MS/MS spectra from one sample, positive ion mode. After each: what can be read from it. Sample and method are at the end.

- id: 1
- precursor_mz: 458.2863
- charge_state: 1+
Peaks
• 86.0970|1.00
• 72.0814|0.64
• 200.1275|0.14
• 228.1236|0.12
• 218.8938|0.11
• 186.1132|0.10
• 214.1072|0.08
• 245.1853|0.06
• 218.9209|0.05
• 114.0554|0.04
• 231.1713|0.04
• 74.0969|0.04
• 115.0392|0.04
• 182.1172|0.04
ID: Ion C22H40N3O7+, likely [M+H]+ of C22H39N3O7; structure open. Class: Carboxylic acids and derivatives. Confidence 0.98. RT 217 s.
Peaks:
  m/z 228.1236 C11H18NO4+
  m/z 214.1072 C10H16NO4+
  m/z 186.1132 C9H16NO3+
  m/z 114.0554 C5H8NO2+
  m/z 86.0970 C5H12N+
  m/z 72.0814 C4H10N+

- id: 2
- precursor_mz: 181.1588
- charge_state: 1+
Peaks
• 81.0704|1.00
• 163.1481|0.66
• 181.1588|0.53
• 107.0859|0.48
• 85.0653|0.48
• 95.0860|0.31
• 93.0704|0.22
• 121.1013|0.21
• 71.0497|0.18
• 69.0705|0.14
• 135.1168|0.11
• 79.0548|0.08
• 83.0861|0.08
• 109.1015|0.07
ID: The ion is C12H21O+. Confidence 1.00. RT 218 s.
Peaks:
  m/z 181.1588 precursor
  m/z 163.1481 C12H19+ (loss of H2O)
  m/z 135.1168 C10H15+ (loss of C2H6O)
  m/z 121.1013 C9H13+ (loss of C3H8O)
  m/z 109.1015 C8H13+ (loss of C4H8O)
  m/z 107.0859 C8H11+ (loss of C4H10O)
  m/z 95.0860 C7H11+ (loss of C5H10O)
  m/z 93.0704 C7H9+ (loss of C5H12O)
  m/z 85.0653 C5H9O+ (loss of C7H12)
  m/z 83.0861 C6H11+ (loss of C6H10O)
  m/z 81.0704 C6H9+ (loss of C6H12O)
  m/z 79.0548 C6H7+ (loss of C6H14O)
  m/z 71.0497 C4H7O+ (loss of C8H14)
  m/z 69.0705 C5H9+ (loss of C7H12O)

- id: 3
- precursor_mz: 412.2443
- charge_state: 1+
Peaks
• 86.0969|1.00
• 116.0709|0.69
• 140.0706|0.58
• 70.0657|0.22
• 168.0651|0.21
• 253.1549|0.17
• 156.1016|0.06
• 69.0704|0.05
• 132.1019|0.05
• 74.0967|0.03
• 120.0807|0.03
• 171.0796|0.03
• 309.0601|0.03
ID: Ion C20H34N3O6+, likely [M+H]+ of C20H33N3O6; structure open. Confidence 0.96. RT 222 s.
Peaks:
  m/z 253.1549 C13H21N2O3+ (loss of C7H13NO3)
  m/z 168.0651 C8H10NO3+
  m/z 156.1016 C8H14NO2+
  m/z 140.0706 C7H10NO2+
  m/z 132.1019 C6H14NO2+
  m/z 116.0709 C5H10NO2+
  m/z 86.0969 C5H12N+
  m/z 70.0657 C4H8N+
  m/z 69.0704 C5H9+

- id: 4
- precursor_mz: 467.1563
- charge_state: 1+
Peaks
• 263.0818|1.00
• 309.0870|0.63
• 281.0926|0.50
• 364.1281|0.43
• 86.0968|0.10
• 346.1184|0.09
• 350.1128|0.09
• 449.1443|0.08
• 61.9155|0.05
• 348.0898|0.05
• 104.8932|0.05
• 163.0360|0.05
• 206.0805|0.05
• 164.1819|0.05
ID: No confident match or formula. RT 223 s.

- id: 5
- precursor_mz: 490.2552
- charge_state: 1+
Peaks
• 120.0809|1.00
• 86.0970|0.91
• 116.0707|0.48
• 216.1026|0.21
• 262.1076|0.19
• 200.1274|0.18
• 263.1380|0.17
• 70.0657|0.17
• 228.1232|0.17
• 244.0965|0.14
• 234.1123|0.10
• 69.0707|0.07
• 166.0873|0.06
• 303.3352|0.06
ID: Ion C25H36N3O7+, likely [M+H]+ of C25H35N3O7; structure open. Confidence 0.96. RT 224 s.
Peaks:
  m/z 262.1076 C14H16NO4+
  m/z 244.0965 C14H14NO3+
  m/z 234.1123 C13H16NO3+
  m/z 228.1232 C11H18NO4+
  m/z 216.1026 C13H14NO2+
  m/z 166.0873 C9H12NO2+
  m/z 120.0809 C8H10N+
  m/z 116.0707 C5H10NO2+
  m/z 86.0970 C5H12N+
  m/z 70.0657 C4H8N+
  m/z 69.0707 C5H9+
Ranked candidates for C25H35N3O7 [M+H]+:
  CCC(C)C(NC(=O)C(Cc1ccccc1)NC(=O)CCCC(=O)O)C(=O)N1CCCC1C(=O)O (in silico), p=0.22
  other, p=0.78

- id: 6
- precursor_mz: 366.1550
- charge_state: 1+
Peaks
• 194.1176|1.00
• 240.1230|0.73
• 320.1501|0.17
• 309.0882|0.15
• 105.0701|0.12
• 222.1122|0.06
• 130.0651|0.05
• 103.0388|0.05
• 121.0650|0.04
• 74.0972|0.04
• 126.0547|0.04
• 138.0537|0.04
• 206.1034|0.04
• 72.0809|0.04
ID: The ion is C18H24NO7+. Class: Carboxylic acids and derivatives. Confidence 0.96. RT 226 s.
Peaks:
  m/z 320.1501 C17H22NO5+ (loss of CH2O2)
  m/z 240.1230 C12H18NO4+ (loss of C6H6O3)
  m/z 222.1122 C12H16NO3+ (loss of C6H8O4)
  m/z 194.1176 C11H16NO2+ (loss of C7H8O5)
  m/z 130.0651 C9H8N+
  m/z 126.0547 C6H8NO2+
  m/z 121.0650 C8H9O+
  m/z 105.0701 C8H9+
  m/z 103.0388 C4H7O3+
  m/z 74.0972 C4H12N+

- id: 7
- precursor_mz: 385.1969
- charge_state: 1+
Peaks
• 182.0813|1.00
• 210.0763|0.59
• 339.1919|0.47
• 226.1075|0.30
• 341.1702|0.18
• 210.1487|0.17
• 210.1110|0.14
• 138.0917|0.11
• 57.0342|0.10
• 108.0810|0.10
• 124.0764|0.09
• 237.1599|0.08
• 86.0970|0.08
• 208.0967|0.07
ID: Ion C18H29N2O7+, likely [M+H]+ of C18H28N2O7; structure open. Class: Carboxylic acids and derivatives. Confidence 0.96. RT 227 s.
Peaks:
  m/z 339.1919 C17H27N2O5+ (loss of CH2O2)
  m/z 237.1599 C13H21N2O2+ (loss of C5H8O5)
  m/z 226.1075 C11H16NO4+ (loss of C7H13NO3)
  m/z 210.1487 C12H20NO2+ (loss of C6H9NO5)
  m/z 210.0763 C10H12NO4+ (loss of C8H17NO3)
  m/z 208.0967 C11H14NO3+ (loss of C7H15NO4)
  m/z 182.0813 C9H12NO3+
  m/z 138.0917 C8H12NO+
  m/z 124.0764 C7H10NO+
  m/z 108.0810 C7H10N+
  m/z 86.0970 C5H12N+
  m/z 57.0342 C3H5O+

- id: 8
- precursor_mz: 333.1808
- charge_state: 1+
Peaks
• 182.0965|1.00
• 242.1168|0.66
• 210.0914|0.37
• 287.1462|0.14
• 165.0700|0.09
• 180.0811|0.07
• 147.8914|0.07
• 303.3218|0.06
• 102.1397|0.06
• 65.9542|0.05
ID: Unassigned. RT 228 s.

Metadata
The study covers: Botrytis cinerea, Bacillus subtilis
MS platform: Q Exactive HF
Sample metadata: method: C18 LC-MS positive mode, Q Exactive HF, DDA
Study: Botrytis-Bacillus - Interaction
MassIVE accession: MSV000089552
